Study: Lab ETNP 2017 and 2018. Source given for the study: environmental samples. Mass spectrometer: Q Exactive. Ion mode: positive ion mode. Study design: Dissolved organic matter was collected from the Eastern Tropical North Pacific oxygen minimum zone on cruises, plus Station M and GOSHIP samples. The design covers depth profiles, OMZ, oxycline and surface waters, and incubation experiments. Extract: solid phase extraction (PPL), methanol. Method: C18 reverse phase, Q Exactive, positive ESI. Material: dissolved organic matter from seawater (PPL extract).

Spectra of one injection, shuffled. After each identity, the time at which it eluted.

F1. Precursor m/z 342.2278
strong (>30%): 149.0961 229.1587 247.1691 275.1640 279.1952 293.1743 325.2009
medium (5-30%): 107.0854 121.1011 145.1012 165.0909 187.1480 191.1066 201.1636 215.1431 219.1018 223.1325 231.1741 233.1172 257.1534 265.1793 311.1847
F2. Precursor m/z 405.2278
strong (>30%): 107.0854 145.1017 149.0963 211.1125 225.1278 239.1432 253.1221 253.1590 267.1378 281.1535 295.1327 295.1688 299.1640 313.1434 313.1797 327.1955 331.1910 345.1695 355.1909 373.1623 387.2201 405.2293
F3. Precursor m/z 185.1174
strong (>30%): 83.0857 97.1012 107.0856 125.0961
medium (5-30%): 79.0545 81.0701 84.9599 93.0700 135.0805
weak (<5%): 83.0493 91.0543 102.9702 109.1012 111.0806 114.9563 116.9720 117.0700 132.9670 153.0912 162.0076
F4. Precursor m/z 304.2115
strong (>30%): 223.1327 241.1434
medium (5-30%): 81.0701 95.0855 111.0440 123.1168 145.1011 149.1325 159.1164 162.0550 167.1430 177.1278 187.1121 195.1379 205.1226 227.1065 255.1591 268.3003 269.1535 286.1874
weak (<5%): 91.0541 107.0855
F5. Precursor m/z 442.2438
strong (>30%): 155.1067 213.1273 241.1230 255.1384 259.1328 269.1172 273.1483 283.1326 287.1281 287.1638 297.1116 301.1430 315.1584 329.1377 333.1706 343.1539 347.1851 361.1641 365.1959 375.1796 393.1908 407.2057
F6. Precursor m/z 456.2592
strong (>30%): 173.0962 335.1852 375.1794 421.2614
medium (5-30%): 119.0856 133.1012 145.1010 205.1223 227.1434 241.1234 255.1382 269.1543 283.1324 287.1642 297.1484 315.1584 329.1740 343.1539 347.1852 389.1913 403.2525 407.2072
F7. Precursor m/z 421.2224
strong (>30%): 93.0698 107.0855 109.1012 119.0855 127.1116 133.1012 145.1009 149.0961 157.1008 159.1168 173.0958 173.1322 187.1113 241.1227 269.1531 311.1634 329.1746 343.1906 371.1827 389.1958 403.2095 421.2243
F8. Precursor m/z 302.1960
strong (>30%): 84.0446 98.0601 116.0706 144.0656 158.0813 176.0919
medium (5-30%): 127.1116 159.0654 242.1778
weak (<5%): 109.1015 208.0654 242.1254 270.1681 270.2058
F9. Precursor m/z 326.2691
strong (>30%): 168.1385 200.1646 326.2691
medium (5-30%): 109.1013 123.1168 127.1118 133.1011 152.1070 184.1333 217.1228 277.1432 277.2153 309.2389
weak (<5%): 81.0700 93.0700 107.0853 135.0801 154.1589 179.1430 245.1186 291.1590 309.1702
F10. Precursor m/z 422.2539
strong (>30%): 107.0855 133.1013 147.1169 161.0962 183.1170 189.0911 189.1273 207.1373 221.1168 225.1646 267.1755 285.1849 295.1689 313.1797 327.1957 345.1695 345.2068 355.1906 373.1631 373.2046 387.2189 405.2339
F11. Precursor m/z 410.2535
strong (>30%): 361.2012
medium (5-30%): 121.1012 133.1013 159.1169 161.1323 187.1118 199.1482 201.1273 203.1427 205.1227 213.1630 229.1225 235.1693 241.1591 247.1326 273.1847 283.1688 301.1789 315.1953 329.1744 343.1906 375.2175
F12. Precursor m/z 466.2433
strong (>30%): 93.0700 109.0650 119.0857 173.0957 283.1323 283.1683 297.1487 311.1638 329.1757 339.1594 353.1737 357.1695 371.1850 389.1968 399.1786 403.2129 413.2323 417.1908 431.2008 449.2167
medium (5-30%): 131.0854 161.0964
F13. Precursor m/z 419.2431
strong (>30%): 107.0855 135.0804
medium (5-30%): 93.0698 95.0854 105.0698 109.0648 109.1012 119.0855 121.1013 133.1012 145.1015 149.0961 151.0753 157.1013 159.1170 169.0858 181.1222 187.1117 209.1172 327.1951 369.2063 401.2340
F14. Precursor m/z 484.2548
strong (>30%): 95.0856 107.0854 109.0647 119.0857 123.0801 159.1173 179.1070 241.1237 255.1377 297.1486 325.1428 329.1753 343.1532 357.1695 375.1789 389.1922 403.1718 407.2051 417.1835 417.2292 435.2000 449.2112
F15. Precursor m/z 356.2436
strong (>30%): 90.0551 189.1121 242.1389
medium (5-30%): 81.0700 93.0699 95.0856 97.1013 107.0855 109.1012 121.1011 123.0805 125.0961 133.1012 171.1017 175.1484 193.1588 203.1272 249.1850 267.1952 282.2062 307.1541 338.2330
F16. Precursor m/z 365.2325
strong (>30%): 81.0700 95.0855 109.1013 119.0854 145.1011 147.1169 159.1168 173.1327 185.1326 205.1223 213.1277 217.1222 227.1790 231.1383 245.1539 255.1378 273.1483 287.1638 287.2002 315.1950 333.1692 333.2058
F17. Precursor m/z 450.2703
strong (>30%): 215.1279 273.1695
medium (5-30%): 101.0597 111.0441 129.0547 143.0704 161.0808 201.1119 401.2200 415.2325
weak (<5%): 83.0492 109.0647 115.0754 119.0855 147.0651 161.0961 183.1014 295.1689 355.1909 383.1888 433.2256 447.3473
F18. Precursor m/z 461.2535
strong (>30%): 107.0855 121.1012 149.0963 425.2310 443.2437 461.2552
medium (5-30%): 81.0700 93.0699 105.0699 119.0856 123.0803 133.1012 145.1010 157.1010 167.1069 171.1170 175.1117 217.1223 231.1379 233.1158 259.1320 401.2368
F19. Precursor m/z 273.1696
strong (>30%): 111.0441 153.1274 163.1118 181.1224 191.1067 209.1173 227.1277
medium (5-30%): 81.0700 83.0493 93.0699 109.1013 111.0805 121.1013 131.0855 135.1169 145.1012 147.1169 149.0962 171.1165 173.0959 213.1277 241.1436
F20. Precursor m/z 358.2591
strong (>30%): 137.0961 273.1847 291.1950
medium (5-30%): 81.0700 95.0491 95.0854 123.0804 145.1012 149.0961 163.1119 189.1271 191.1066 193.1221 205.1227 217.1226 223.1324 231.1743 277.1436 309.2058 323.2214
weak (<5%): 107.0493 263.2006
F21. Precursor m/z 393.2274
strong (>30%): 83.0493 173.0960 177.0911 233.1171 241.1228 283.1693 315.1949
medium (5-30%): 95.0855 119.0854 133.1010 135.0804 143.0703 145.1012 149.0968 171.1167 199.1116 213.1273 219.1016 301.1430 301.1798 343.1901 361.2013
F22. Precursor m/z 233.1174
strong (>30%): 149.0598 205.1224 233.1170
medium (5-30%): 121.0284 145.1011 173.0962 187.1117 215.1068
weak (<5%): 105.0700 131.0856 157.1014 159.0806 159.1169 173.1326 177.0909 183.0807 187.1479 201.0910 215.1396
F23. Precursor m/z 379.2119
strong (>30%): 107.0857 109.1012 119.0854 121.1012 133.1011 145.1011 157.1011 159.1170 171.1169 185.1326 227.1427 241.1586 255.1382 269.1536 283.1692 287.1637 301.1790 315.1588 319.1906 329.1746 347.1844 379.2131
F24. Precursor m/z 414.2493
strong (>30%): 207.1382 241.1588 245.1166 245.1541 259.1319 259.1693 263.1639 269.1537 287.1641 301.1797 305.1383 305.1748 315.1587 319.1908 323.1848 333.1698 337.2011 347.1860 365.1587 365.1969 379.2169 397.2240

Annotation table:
F1 (342.2278): Ion C18H32NO5+, likely [M+NH4]+ of C18H28O5; structure open. Retention time: 10.01 min.
Peaks: 325.2009: C18H29O5+ loss of NH3; 311.1847: C17H27O5+ loss of CH5N; 293.1743: C17H25O4+ loss of CH7NO; 279.1952: C17H27O3+ loss of CH5NO2; 275.1640: C17H23O3+ loss of CH9NO2; 265.1793: C16H25O3+ loss of C2H7NO2; 257.1534: C17H21O2+ loss of CH11NO3; 247.1691: C16H23O2+ loss of C2H9NO3; 231.1741: C16H23O+; 229.1587: C16H21O+; 223.1325: C13H19O3+; 215.1431: C15H19O+; 201.1636: C15H21+; 187.1480: C14H19+; 165.0909: C10H13O2+; 149.0961: C10H13O+; 145.1012: C11H13+; 121.1011: C9H13+; 107.0854: C8H11+
F2 (405.2278): Ion formula C23H33O6+; adduct and structure open. Retention time: 9.36 min.
Peaks: 405.2293: C23H33O6+ (precursor); 355.1909: C22H27O4+ loss of CH6O2; 345.1695: C20H25O5+ loss of C3H8O; 331.1910: C20H27O4+ loss of C3H6O2; 327.1955: C21H27O3+ loss of C2H6O3; 313.1797: C20H25O3+ loss of C3H8O3; 299.1640: C19H23O3+; 295.1688: C20H23O2+; 253.1590: C18H21O+; 239.1432: C17H19O+; 225.1278: C16H17O+; 211.1125: C15H15O+; 149.0963: C10H13O+; 145.1017: C11H13+; 107.0854: C8H11+
F3 (185.1174): Ion formula C10H17O3+; adduct and structure open. Retention time: 9.27 min.
Peaks: 135.0805: C9H11O+ loss of CH6O2; 125.0961: C8H13O+ loss of C2H4O2; 107.0856: C8H11+ loss of C2H6O3; 97.1012: C7H13+ loss of C3H4O3; 93.0700: C7H9+ loss of C3H8O3; 83.0857: C6H11+; 81.0701: C6H9+; 79.0545: C6H7+
F4 (304.2115): Ion C15H30NO5+, likely [M+NH4]+ of C15H26O5; structure open. Retention time: 9.71 min.
Peaks: 255.1591: C14H23O4+ loss of CH7NO; 241.1434: C13H21O4+ loss of C2H9NO; 223.1327: C13H19O3+ loss of C2H11NO2; 205.1226: C13H17O2+ loss of C2H13NO3; 195.1379: C12H19O2+; 187.1121: C13H15O+; 177.1278: C12H17O+; 167.1430: C11H19O+; 159.1164: C12H15+; 149.1325: C11H17+; 145.1011: C11H13+; 123.1168: C9H15+; 111.0440: C6H7O2+; 107.0855: C8H11+; 95.0855: C7H11+; 91.0541: C7H7+; 81.0701: C6H9+
F5 (442.2438): Ion C22H36NO8+, likely [M+NH4]+ of C22H32O8; structure open. Retention time: 9.65 min.
Peaks: 407.2057: C22H31O7+ loss of H2O + NH3; 393.1908: C21H29O7+ loss of CH7NO; 375.1796: C21H27O6+ loss of CH9NO2; 365.1959: C20H29O6+ loss of C2H7NO2; 361.1641: C20H25O6+ loss of C2H11NO2; 347.1851: C20H27O5+ loss of C2H9NO3; 343.1539: C20H23O5+ loss of C2H13NO3; 333.1706: C19H25O5+; 329.1377: C19H21O5+; 315.1584: C19H23O4+; 241.1230: C16H17O2+; 213.1273: C15H17O+; 155.1067: C9H15O2+
F6 (456.2592): Ion C23H38NO8+, likely [M+NH4]+ of C23H34O8; structure open. Retention time: 9.90 min.
Peaks: 407.2072: C22H31O7+ loss of CH7NO; 375.1794: C21H27O6+ loss of C2H11NO2; 347.1852: C20H27O5+; 343.1539: C20H23O5+; 335.1852: C19H27O5+; 329.1740: C20H25O4+; 227.1434: C16H19O+; 205.1223: C13H17O2+; 173.0962: C12H13O+; 145.1010: C11H13+; 133.1012: C10H13+; 119.0856: C9H11+
F7 (421.2224): Ion formula C23H33O7+; adduct and structure open. Retention time: 9.76 min.
Peaks: 421.2243: C23H33O7+ (precursor); 389.1958: C22H29O6+ loss of CH4O; 343.1906: C21H27O4+ loss of C2H6O3; 329.1746: C20H25O4+ loss of C3H8O3; 311.1634: C20H23O3+; 269.1531: C18H21O2+; 241.1227: C16H17O2+; 187.1113: C13H15O+; 173.1322: C13H17+; 173.0958: C12H13O+; 159.1168: C12H15+; 157.1008: C12H13+; 149.0961: C10H13O+; 145.1009: C11H13+; 133.1012: C10H13+; 127.1116: C8H15O+; 119.0855: C9H11+; 109.1012: C8H13+; 107.0855: C8H11+; 93.0698: C7H9+
F8 (302.1960): Glu-C10:0, CCCCCCCCCC(=O)NC(CCC(=O)O)C(=O)O or a close isomer (C15H27NO5, [M+H]+). Likely class: Carboxylic acids and derivatives. Retention time: 9.13 min.
Peaks: 176.0919: C7H14NO4+; 159.0654: C7H11O4+; 158.0813: C7H12NO3+; 144.0656: C6H10NO3+; 127.1116: C8H15O+; 116.0706: C5H10NO2+; 98.0601: C5H8NO+; 84.0446: C4H6NO+
F9 (326.2691): Ion formula C19H36NO3+; adduct and structure open. Retention time: 9.46 min.
Peaks: 326.2691: C19H36NO3+ (precursor); 277.2153: C18H29O2+ loss of CH7NO; 200.1646: C11H22NO2+; 184.1333: C10H18NO2+; 179.1430: C12H19O+; 168.1385: C10H18NO+; 152.1070: C9H14NO+; 133.1011: C10H13+; 127.1118: C8H15O+; 123.1168: C9H15+; 109.1013: C8H13+; 81.0700: C6H9+
F10 (422.2539): Ion C23H36NO6+, likely [M+NH4]+ of C23H32O6; structure open. Retention time: 9.54 min.
Peaks: 355.1906: C22H27O4+ loss of CH9NO2; 345.2068: C21H29O4+ loss of C2H7NO2; 345.1695: C20H25O5+ loss of C3H11NO; 327.1957: C21H27O3+ loss of C2H9NO3; 313.1797: C20H25O3+; 295.1689: C20H23O2+; 285.1849: C19H25O2+; 225.1646: C17H21+; 221.1168: C13H17O3+; 207.1373: C13H19O2+; 189.1273: C13H17O+; 189.0911: C12H13O2+; 183.1170: C14H15+; 161.0962: C11H13O+; 147.1169: C11H15+; 133.1013: C10H13+; 107.0855: C8H11+
F11 (410.2535): Ion C22H36NO6+, likely [M+NH4]+ of C22H32O6; structure open. Retention time: 9.98 min.
Peaks: 375.2175: C22H31O5+ loss of H2O + NH3; 361.2012: C21H29O5+ loss of CH7NO; 343.1906: C21H27O4+ loss of CH9NO2; 329.1744: C20H25O4+ loss of C2H11NO2; 315.1953: C20H27O3+ loss of C2H9NO3; 301.1789: C19H25O3+; 283.1688: C19H23O2+; 273.1847: C18H25O2+; 247.1326: C15H19O3+; 235.1693: C15H23O2+; 213.1630: C16H21+; 205.1227: C13H17O2+; 203.1427: C14H19O+; 201.1273: C14H17O+; 199.1482: C15H19+; 187.1118: C13H15O+; 161.1323: C12H17+; 159.1169: C12H15+; 133.1013: C10H13+; 121.1012: C9H13+
F12 (466.2433): Ion C24H36NO8+, likely [M+NH4]+ of C24H32O8; structure open. Retention time: 9.11 min.
Peaks: 449.2167: C24H33O8+ loss of NH3; 417.1908: C23H29O7+ loss of CH7NO; 403.2129: C23H31O6+ loss of CH5NO2; 389.1968: C22H29O6+ loss of C2H7NO2; 371.1850: C22H27O5+ loss of C2H9NO3; 357.1695: C21H25O5+; 353.1737: C22H25O4+; 339.1594: C21H23O4+; 329.1757: C20H25O4+; 283.1683: C19H23O2+; 173.0957: C12H13O+; 161.0964: C11H13O+; 131.0854: C10H11+; 119.0857: C9H11+; 109.0650: C7H9O+; 93.0700: C7H9+
F13 (419.2431): Ion formula C24H35O6+; adduct and structure open. Retention time: 10.00 min.
Peaks: 369.2063: C23H29O4+ loss of CH6O2; 327.1951: C21H27O3+ loss of C3H8O3; 209.1172: C12H17O3+; 187.1117: C13H15O+; 181.1222: C11H17O2+; 169.0858: C9H13O3+; 159.1170: C12H15+; 157.1013: C12H13+; 151.0753: C9H11O2+; 149.0961: C10H13O+; 145.1015: C11H13+; 135.0804: C9H11O+; 133.1012: C10H13+; 121.1013: C9H13+; 119.0855: C9H11+; 109.1012: C8H13+; 109.0648: C7H9O+; 107.0855: C8H11+; 105.0698: C8H9+; 95.0854: C7H11+; 93.0698: C7H9+
F14 (484.2548): Ion C24H38NO9+, likely [M+NH4]+ of C24H34O9; structure open. Retention time: 9.53 min.
Peaks: 435.2000: C23H31O8+ loss of CH7NO; 407.2051: C22H31O7+ loss of C2H7NO2; 357.1695: C21H25O5+; 255.1377: C17H19O2+; 179.1070: C11H15O2+; 159.1173: C12H15+; 123.0801: C8H11O+; 119.0857: C9H11+; 109.0647: C7H9O+; 107.0854: C8H11+; 95.0856: C7H11+
F15 (356.2436): Ion C19H34NO5+, likely [M+H]+ of C19H33NO5; structure open. Retention time: 9.34 min.
Peaks: 338.2330: C19H32NO4+ loss of H2O; 282.2062: C16H28NO3+ loss of C3H6O2; 267.1952: C16H27O3+ loss of C3H7NO2; 249.1850: C16H25O2+; 242.1389: C12H20NO4+; 203.1272: C10H19O4+; 193.1588: C13H21O+; 189.1121: C9H17O4+; 175.1484: C13H19+; 171.1017: C9H15O3+; 133.1012: C10H13+; 125.0961: C8H13O+; 123.0805: C8H11O+; 121.1011: C9H13+; 109.1012: C8H13+; 107.0855: C8H11+; 97.1013: C7H13+; 95.0856: C7H11+; 93.0699: C7H9+; 90.0551: C3H8NO2+; 81.0700: C6H9+
F16 (365.2325): Ion formula C21H33O5+; adduct and structure open. Retention time: 9.76 min.
Peaks: 333.2058: C20H29O4+ loss of CH4O; 315.1950: C20H27O3+ loss of CH6O2; 287.2002: C19H27O2+ loss of C2H6O3; 287.1638: C18H23O3+ loss of C3H10O2; 245.1539: C16H21O2+; 231.1383: C15H19O2+; 227.1790: C17H23+; 217.1222: C14H17O2+; 205.1223: C13H17O2+; 185.1326: C14H17+; 173.1327: C13H17+; 159.1168: C12H15+; 147.1169: C11H15+; 145.1011: C11H13+; 119.0854: C9H11+; 109.1013: C8H13+; 95.0855: C7H11+; 81.0700: C6H9+
F17 (450.2703): Ion C21H40NO9+, likely [M+NH4]+ of C21H36O9; structure open. Retention time: 9.20 min.
Peaks: 415.2325: C21H35O8+ loss of H2O + NH3; 273.1695: C14H25O5+; 215.1279: C11H19O4+; 201.1119: C10H17O4+; 183.1014: C10H15O3+; 161.0808: C7H13O4+; 143.0704: C7H11O3+; 129.0547: C6H9O3+; 115.0754: C6H11O2+; 111.0441: C6H7O2+; 101.0597: C5H9O2+
F18 (461.2535): Ion formula C26H37O7+; adduct and structure open. Retention time: 9.83 min.
Peaks: 461.2552: C26H37O7+ (precursor); 443.2437: C26H35O6+ loss of H2O; 425.2310: C26H33O5+ loss of 2 H2O; 259.1320: C16H19O3+; 231.1379: C15H19O2+; 217.1223: C14H17O2+; 175.1117: C12H15O+; 171.1170: C13H15+; 167.1069: C10H15O2+; 157.1010: C12H13+; 149.0963: C10H13O+; 145.1010: C11H13+; 133.1012: C10H13+; 123.0803: C8H11O+; 121.1012: C9H13+; 119.0856: C9H11+; 107.0855: C8H11+; 105.0699: C8H9+; 93.0699: C7H9+; 81.0700: C6H9+
F19 (273.1696): Ion C14H25O5+, likely [M+H]+ of C14H24O5; structure open. Retention time: 9.16 min.
Peaks: 241.1436: C13H21O4+ loss of CH4O; 227.1277: C12H19O4+ loss of C2H6O; 209.1173: C12H17O3+ loss of C2H8O2; 191.1067: C12H15O2+ loss of C2H10O3; 181.1224: C11H17O2+ loss of C3H8O3; 173.0959: C12H13O+; 171.1165: C13H15+; 163.1118: C11H15O+; 153.1274: C10H17O+; 149.0962: C10H13O+; 147.1169: C11H15+; 145.1012: C11H13+; 135.1169: C10H15+; 131.0855: C10H11+; 121.1013: C9H13+; 111.0805: C7H11O+; 111.0441: C6H7O2+; 109.1013: C8H13+; 93.0699: C7H9+; 83.0493: C5H7O+; 81.0700: C6H9+
F20 (358.2591): Ion C19H36NO5+, likely [M+NH4]+ of C19H32O5; structure open. Retention time: 9.89 min.
Peaks: 323.2214: C19H31O4+ loss of H2O + NH3; 309.2058: C18H29O4+ loss of CH7NO; 291.1950: C18H27O3+ loss of CH9NO2; 273.1847: C18H25O2+ loss of CH11NO3; 263.2006: C17H27O2+ loss of C2H9NO3; 231.1743: C16H23O+; 193.1221: C12H17O2+; 191.1066: C12H15O2+; 189.1271: C13H17O+; 163.1119: C11H15O+; 149.0961: C10H13O+; 145.1012: C11H13+; 137.0961: C9H13O+; 123.0804: C8H11O+; 107.0493: C7H7O+; 95.0854: C7H11+; 95.0491: C6H7O+; 81.0700: C6H9+
F21 (393.2274): Ion formula C22H33O6+; adduct and structure open. Retention time: 9.94 min.
Peaks: 361.2013: C21H29O5+ loss of CH4O; 343.1901: C21H27O4+ loss of CH6O2; 315.1949: C20H27O3+ loss of C2H6O3; 301.1798: C19H25O3+ loss of C3H8O3; 283.1693: C19H23O2+; 233.1171: C14H17O3+; 219.1016: C13H15O3+; 213.1273: C15H17O+; 199.1116: C14H15O+; 177.0911: C11H13O2+; 173.0960: C12H13O+; 171.1167: C13H15+; 149.0968: C10H13O+; 145.1012: C11H13+; 143.0703: C7H11O3+; 135.0804: C9H11O+; 133.1010: C10H13+; 119.0854: C9H11+; 95.0855: C7H11+; 83.0493: C5H7O+
F22 (233.1174): Ion formula C14H17O3+; adduct and structure open. Retention time: 9.66 min.
Peaks: 233.1170: C14H17O3+ (precursor); 215.1068: C14H15O2+ loss of H2O; 205.1224: C13H17O2+ loss of CO; 187.1117: C13H15O+ loss of CH2O2; 183.0807: C13H11O+ loss of CH6O2; 177.0909: C11H13O2+ loss of C3H4O; 173.0962: C12H13O+ loss of C2H4O2; 159.1169: C12H15+ loss of C2H2O3; 159.0806: C11H11O+ loss of C3H6O2; 149.0598: C9H9O2+ loss of C5H8O; 145.1011: C11H13+ loss of C3H4O3; 121.0284: C7H5O2+
F23 (379.2119): Ion C21H31O6+, likely [M+H]+ of C21H30O6; structure open. Retention time: 9.90 min.
Peaks: 379.2131: C21H31O6+ (precursor); 347.1844: C20H27O5+ loss of CH4O; 329.1746: C20H25O4+ loss of CH6O2; 319.1906: C19H27O4+ loss of C2H4O2; 315.1588: C19H23O4+ loss of C2H8O2; 301.1790: C19H25O3+ loss of C2H6O3; 287.1637: C18H23O3+ loss of C3H8O3; 283.1692: C19H23O2+ loss of C2H8O4; 269.1536: C18H21O2+; 241.1586: C17H21O+; 227.1427: C16H19O+; 185.1326: C14H17+; 171.1169: C13H15+; 159.1170: C12H15+; 157.1011: C12H13+; 145.1011: C11H13+; 133.1011: C10H13+; 121.1012: C9H13+; 119.0854: C9H11+; 109.1012: C8H13+; 107.0857: C8H11+
F24 (414.2493): Ion C21H36NO7+, likely [M+NH4]+ of C21H32O7; structure open. Retention time: 9.52 min.
Peaks: 365.1969: C20H29O6+ loss of CH7NO; 347.1860: C20H27O5+ loss of CH9NO2; 337.2011: C19H29O5+ loss of C2H7NO2; 333.1698: C19H25O5+ loss of C2H11NO2; 323.1848: C18H27O5+ loss of C3H9NO2; 319.1908: C19H27O4+ loss of C2H9NO3; 315.1587: C19H23O4+ loss of C2H13NO3; 305.1748: C18H25O4+; 301.1797: C19H25O3+; 287.1641: C18H23O3+; 269.1537: C18H21O2+; 263.1639: C16H23O3+; 207.1382: C13H19O2+
